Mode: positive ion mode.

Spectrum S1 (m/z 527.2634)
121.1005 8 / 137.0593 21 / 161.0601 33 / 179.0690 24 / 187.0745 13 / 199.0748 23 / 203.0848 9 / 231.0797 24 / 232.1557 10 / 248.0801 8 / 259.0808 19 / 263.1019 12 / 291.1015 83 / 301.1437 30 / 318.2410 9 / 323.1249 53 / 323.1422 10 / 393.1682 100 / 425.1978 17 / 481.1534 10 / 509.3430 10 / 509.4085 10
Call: Likely formula C30H38O8 ([M+H]+, ion C30H39O8+). Class: 2-arylbenzofuran flavonoids. Observed at 7.2 min.
Peak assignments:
121.1005 = C9H13+
137.0593 = C8H9O2+
161.0601 = C10H9O2+
179.0690 = C10H11O3+
187.0745 = C12H11O2+
199.0748 = C13H11O2+
203.0848 = C16H11+
231.0797 = C17H11O+
259.0808 = C11H15O7+
291.1015 = C19H15O3+
301.1437 = C18H21O4+
393.1682 = C24H25O5+
425.1978 = C25H29O6+
Chance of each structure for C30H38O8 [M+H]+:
COc1cc(C2Oc3c(OC)cc(C=CCOC(=O)CC(C)C)cc3C2COC(=O)CC(C)C)ccc1O: 43%
something else: 57%

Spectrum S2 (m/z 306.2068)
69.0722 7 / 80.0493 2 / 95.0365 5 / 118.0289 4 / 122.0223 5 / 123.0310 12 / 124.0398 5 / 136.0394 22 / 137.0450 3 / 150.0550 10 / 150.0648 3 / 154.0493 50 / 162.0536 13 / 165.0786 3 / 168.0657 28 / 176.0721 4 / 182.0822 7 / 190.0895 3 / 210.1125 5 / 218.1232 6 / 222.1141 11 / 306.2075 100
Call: Likely formula C18H27NO3 ([M+H]+, ion C18H28NO3+). Observed at 7.4 min.
Peak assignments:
80.0493 = C5H6N+
118.0289 = C7H4NO+
124.0398 = C6H6NO2+
136.0394 = C7H6NO2+
150.0550 = C8H8NO2+
154.0493 = C7H8NO3+
168.0657 = C8H10NO3+
176.0721 = C10H10NO2+
182.0822 = C9H12NO3+
210.1125 = C11H16NO3+ (loss of C7H12)
222.1141 = C12H16NO3+ (loss of C6H12)
306.2075 = precursor
Chance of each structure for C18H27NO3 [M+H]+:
C=CC1(C)CC(C)CC(C)C1c1c(OC)ccn(OC)c1=O: 9%
CCC1Oc2ccn(OC)c(=O)c2C2C(C)CC(C)CC12C (in silico): 9%
C=CC1(C)CC(C)CC(C)C1c1c(OC)n(OC)ccc1=O: 4%
CCCC1Oc2ccn(O)c(=O)c2C2C(C)CC(C)CC12C (in silico): 3%
something else: 75%

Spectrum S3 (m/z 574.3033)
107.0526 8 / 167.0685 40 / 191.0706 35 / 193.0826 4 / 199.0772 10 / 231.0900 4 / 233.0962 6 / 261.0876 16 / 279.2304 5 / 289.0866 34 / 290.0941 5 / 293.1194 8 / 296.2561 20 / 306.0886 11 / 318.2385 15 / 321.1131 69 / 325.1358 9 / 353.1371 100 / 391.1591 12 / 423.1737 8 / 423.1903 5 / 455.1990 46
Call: Likely formula C31H40O9 ([M+NH4]+, ion C31H44NO9+). Class: 2-arylbenzofuran flavonoids. Observed at 6.9 min.
Peak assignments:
191.0706 = C11H11O3+
199.0772 = C13H11O2+
233.0962 = C17H13O+
279.2304 = C18H31O2+
289.0866 = C19H13O3+
293.1194 = C19H17O3+
353.1371 = C21H21O5+
Chance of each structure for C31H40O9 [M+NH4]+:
COc1cc(C2Oc3c(OC)cc(C=CCOC(=O)CC(C)C)cc3C2COC(=O)CC(C)C)cc(OC)c1O (in silico): 16%
COc1cc(C2Oc3cc(C=CCOC(=O)CC(C)C)cc(C)c3OC2COC(=O)CC(C)C)cc(OC)c1O: 3%
something else: 81%

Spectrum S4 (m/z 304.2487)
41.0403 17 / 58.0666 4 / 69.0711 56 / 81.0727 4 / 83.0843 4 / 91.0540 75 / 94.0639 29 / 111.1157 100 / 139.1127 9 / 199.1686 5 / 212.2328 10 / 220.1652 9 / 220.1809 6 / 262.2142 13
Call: Ion formula C16H34NO4+; adduct and structure open. Observed at 7.5 min.
Peak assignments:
69.0711 = C5H9+
91.0540 = C7H7+
111.1157 = C8H15+
139.1127 = C9H15O+
199.1686 = C12H23O2+

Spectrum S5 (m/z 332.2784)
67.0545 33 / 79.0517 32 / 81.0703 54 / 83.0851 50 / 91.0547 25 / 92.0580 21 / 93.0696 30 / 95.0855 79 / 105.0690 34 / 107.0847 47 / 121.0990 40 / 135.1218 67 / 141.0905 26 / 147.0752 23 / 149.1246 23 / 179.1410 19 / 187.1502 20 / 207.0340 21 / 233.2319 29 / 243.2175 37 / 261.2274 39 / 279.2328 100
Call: Ion formula C18H38NO4+; adduct and structure open. Observed at 6.9 min.
Peak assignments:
67.0545 = C5H7+
81.0703 = C6H9+
83.0851 = C6H11+
91.0547 = C7H7+
93.0696 = C7H9+
95.0855 = C7H11+
105.0690 = C8H9+
107.0847 = C8H11+
141.0905 = C8H13O2+
279.2328 = C18H31O2+ (loss of 2 H2O + NH3)

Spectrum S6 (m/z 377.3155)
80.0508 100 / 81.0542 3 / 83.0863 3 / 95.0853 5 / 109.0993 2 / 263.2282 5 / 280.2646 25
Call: Ion formula C23H41N2O2+; adduct and structure open. Observed at 6.8 min.
Peak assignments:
80.0508 = C5H6N+
95.0853 = C7H11+
280.2646 = C18H34NO+ (loss of C5H7NO)

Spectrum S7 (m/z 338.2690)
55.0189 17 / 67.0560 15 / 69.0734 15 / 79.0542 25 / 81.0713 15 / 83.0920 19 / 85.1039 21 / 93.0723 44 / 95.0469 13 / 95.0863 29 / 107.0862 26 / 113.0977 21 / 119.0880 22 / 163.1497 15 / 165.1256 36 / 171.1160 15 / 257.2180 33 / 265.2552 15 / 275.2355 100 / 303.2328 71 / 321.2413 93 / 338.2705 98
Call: Ion formula C20H36NO3+; adduct and structure open. Observed at 6.7 min.
Peak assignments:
55.0189 = C3H3O+
79.0542 = C6H7+
81.0713 = C6H9+
95.0863 = C7H11+
107.0862 = C8H11+
171.1160 = C13H15+
275.2355 = C19H31O+ (loss of CH5NO2)
303.2328 = C20H31O2+ (loss of H2O + NH3)
321.2413 = C20H33O3+ (loss of NH3)
338.2705 = precursor
Chance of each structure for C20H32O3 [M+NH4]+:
CC1=CC(=O)CC2C1(C)CCC(C)C2(C)CCC(C)CC(=O)O: 12%
something else: 88%

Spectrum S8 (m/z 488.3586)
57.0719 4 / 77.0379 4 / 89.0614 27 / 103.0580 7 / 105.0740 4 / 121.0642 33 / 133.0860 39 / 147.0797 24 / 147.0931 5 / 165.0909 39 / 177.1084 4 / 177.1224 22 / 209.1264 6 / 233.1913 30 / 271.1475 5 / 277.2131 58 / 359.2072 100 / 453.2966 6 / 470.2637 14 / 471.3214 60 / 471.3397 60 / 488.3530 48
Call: Ion formula C26H50NO7+; adduct and structure open. Observed at 7.2 min.
Peak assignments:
77.0379 = C6H5+
121.0642 = C8H9O+
147.0797 = C10H11O+
165.0909 = C10H13O2+
233.1913 = C16H25O+
359.2072 = C18H31O7+
488.3530 = precursor

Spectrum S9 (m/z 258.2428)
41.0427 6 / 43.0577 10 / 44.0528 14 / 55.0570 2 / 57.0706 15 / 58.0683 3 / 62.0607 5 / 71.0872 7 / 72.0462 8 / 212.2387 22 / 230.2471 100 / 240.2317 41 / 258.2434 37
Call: Likely formula C15H31NO2 ([M+H]+, ion C15H32NO2+). Class: Carboxylic acids and derivatives. Observed at 7.5 min.
Peak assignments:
57.0706 = C4H9+
62.0607 = C2H8NO+
212.2387 = C14H30N+ (loss of CH2O2)
230.2471 = C14H32NO+ (loss of CO)
240.2317 = C15H30NO+ (loss of H2O)
258.2434 = precursor
Chance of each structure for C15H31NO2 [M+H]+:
CCCCCCCCCCCCN(C=O)CCO (in silico): 20%
something else: 80%

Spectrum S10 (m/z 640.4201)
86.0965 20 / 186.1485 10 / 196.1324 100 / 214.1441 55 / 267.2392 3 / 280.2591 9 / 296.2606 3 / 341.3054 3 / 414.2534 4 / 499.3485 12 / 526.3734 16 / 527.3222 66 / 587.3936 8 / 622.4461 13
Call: C33H57N3O9, [M+H]+: Enniatin B or an isomer (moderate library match). CC(C)C1OC(=O)C(C(C)C)N(C)C(=O)C(C(C)C)OC(=O)C(C(C)C)N(C)C(=O)C(C(C)C)OC(=O)C(C(C)C)N(C)C1=O. Belongs to Organic acids and derivatives / Peptidomimetics. Observed at 7.3 min.
Peak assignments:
86.0965 = C5H12N+
186.1485 = C10H20NO2+
196.1324 = C11H18NO2+
214.1441 = C11H20NO3+

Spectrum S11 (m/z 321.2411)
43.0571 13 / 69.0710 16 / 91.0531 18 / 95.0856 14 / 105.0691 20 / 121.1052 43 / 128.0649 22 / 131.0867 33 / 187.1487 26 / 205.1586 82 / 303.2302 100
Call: Likely formula C20H32O3 ([M+H]+, ion C20H33O3+). Observed at 7.5 min.
Peak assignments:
69.0710 = C5H9+
91.0531 = C7H7+
95.0856 = C7H11+
105.0691 = C8H9+
131.0867 = C10H11+
187.1487 = C14H19+
205.1586 = C14H21O+
303.2302 = C20H31O2+ (loss of H2O)

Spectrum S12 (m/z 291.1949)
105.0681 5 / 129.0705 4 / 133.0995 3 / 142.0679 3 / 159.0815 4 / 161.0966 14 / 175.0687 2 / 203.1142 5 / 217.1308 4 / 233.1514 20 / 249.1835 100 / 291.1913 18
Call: Ion formula C18H27O3+; adduct and structure open. Observed at 6.6 min.
Peak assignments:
159.0815 = C11H11O+
161.0966 = C11H13O+
249.1835 = C16H25O2+ (loss of C2H2O)

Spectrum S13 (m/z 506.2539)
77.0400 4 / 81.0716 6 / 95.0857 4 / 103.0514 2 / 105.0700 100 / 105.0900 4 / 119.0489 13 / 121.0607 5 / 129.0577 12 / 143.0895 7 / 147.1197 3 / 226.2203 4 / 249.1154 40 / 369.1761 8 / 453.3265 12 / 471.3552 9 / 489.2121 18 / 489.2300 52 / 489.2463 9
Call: Ion formula C30H36NO6+; adduct and structure open. Observed at 7.5 min.
Peak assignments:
95.0857 = C7H11+
105.0700 = C8H9+
105.0900 = C5H13O2+
119.0489 = C8H7O+
489.2300 = C30H33O6+ (loss of NH3)

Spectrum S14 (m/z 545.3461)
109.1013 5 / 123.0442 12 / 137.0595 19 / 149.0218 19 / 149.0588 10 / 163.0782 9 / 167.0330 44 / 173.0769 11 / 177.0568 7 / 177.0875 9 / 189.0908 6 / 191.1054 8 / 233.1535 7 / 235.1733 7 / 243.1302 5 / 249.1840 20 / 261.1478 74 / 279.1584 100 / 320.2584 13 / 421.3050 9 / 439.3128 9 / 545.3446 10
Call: Likely formula C32H48O7 ([M+H]+, ion C32H49O7+). Class: Benzene and substituted derivatives. Observed at 7.4 min.
Peak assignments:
109.1013 = C8H13+
123.0442 = C7H7O2+
137.0595 = C8H9O2+
149.0588 = C9H9O2+
167.0330 = C8H7O4+
189.0908 = C12H13O2+
191.1054 = C12H15O2+
233.1535 = C15H21O2+
249.1840 = C16H25O2+
261.1478 = C16H21O3+
279.1584 = C16H23O4+
545.3446 = precursor

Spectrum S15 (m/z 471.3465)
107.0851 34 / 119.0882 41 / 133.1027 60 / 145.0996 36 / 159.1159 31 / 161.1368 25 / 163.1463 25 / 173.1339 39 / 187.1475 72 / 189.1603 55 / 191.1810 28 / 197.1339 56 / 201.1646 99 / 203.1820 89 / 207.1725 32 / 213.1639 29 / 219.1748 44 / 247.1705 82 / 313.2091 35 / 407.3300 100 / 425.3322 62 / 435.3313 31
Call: Ion formula C30H47O4+; adduct and structure open. Class: Prenol lipids. Observed at 6.7 min.
Peak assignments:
107.0851 = C8H11+
133.1027 = C10H13+
159.1159 = C12H15+
173.1339 = C13H17+
187.1475 = C14H19+
191.1810 = C14H23+
197.1339 = C15H17+
201.1646 = C15H21+
213.1639 = C16H21+
219.1748 = C15H23O+
247.1705 = C16H23O2+
407.3300 = C29H43O+ (loss of CH2O2 + H2O)

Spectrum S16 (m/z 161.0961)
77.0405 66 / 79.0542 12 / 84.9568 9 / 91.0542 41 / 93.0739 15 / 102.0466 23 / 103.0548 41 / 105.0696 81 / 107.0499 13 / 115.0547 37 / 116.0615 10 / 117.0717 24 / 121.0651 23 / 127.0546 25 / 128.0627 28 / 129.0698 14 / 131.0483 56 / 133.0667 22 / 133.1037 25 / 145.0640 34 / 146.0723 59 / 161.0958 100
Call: Ion formula C11H13O+; adduct and structure open. Observed at 6.8 min.
Peak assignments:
79.0542 = C6H7+ (loss of C5H6O)
91.0542 = C7H7+ (loss of C4H6O)
103.0548 = C8H7+ (loss of C3H6O)
105.0696 = C8H9+ (loss of C3H4O)
107.0499 = C7H7O+ (loss of C4H6)
115.0547 = C9H7+ (loss of C2H6O)
121.0651 = C8H9O+ (loss of C3H4)
127.0546 = C10H7+ (loss of CH6O)
129.0698 = C10H9+ (loss of CH4O)
131.0483 = C9H7O+ (loss of C2H6)
145.0640 = C10H9O+ (loss of CH4)
161.0958 = precursor

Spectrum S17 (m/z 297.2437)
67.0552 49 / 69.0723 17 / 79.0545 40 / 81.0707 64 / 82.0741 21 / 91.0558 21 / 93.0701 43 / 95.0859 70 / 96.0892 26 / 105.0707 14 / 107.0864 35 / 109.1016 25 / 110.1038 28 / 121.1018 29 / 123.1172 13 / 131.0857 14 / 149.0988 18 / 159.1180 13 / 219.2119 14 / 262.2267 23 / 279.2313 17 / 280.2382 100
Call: Ion formula C18H33O3+; adduct and structure open. Observed at 6.7 min.
Peak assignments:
67.0552 = C5H7+
79.0545 = C6H7+
81.0707 = C6H9+
93.0701 = C7H9+
95.0859 = C7H11+
105.0707 = C8H9+
107.0864 = C8H11+
109.1016 = C8H13+
121.1018 = C9H13+
123.1172 = C9H15+
131.0857 = C10H11+
159.1180 = C12H15+
219.2119 = C16H27+ (loss of C2H6O3)
279.2313 = C18H31O2+ (loss of H2O)

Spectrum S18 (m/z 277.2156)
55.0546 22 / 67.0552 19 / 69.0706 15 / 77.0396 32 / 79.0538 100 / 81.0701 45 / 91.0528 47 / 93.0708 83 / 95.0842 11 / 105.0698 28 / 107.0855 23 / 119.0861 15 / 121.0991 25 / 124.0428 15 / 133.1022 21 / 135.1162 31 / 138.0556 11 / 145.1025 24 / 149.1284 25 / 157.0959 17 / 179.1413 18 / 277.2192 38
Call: Ion formula C18H29O2+; adduct and structure open. Possibly formed in the source. Observed at 7.2 min.
Peak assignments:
55.0546 = C4H7+
67.0552 = C5H7+
69.0706 = C5H9+
77.0396 = C6H5+
79.0538 = C6H7+
81.0701 = C6H9+
93.0708 = C7H9+
105.0698 = C8H9+
107.0855 = C8H11+
119.0861 = C9H11+
133.1022 = C10H13+
135.1162 = C10H15+
145.1025 = C11H13+
277.2192 = precursor

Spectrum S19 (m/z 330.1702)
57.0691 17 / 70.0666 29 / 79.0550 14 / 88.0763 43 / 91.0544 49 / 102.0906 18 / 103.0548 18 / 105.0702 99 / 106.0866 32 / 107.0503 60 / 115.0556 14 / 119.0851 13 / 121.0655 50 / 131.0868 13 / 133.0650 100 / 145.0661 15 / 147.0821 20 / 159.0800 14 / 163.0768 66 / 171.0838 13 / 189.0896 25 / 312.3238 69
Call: Ion formula C19H24NO4+; adduct and structure open. Observed at 7.2 min.
Peak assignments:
57.0691 = C4H9+
79.0550 = C6H7+
91.0544 = C7H7+
103.0548 = C8H7+
105.0702 = C8H9+
107.0503 = C7H7O+
115.0556 = C9H7+
119.0851 = C9H11+
121.0655 = C8H9O+
131.0868 = C10H11+
133.0650 = C9H9O+
145.0661 = C10H9O+
159.0800 = C11H11O+
163.0768 = C10H11O2+
189.0896 = C12H13O2+

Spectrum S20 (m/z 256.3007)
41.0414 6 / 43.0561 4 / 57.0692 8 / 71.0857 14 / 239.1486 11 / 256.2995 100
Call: Ion formula C17H38N+; adduct and structure open. Class: Organonitrogen compounds. Observed at 7.4 min.
Peak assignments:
57.0692 = C4H9+
71.0857 = C5H11+
256.2995 = precursor

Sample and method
Instrument: TripleTOF 5600
Method: positive mode, TripleTOF 5600
Run type: pooled QC
Project: Nitrogen deposition soil samples
MassIVE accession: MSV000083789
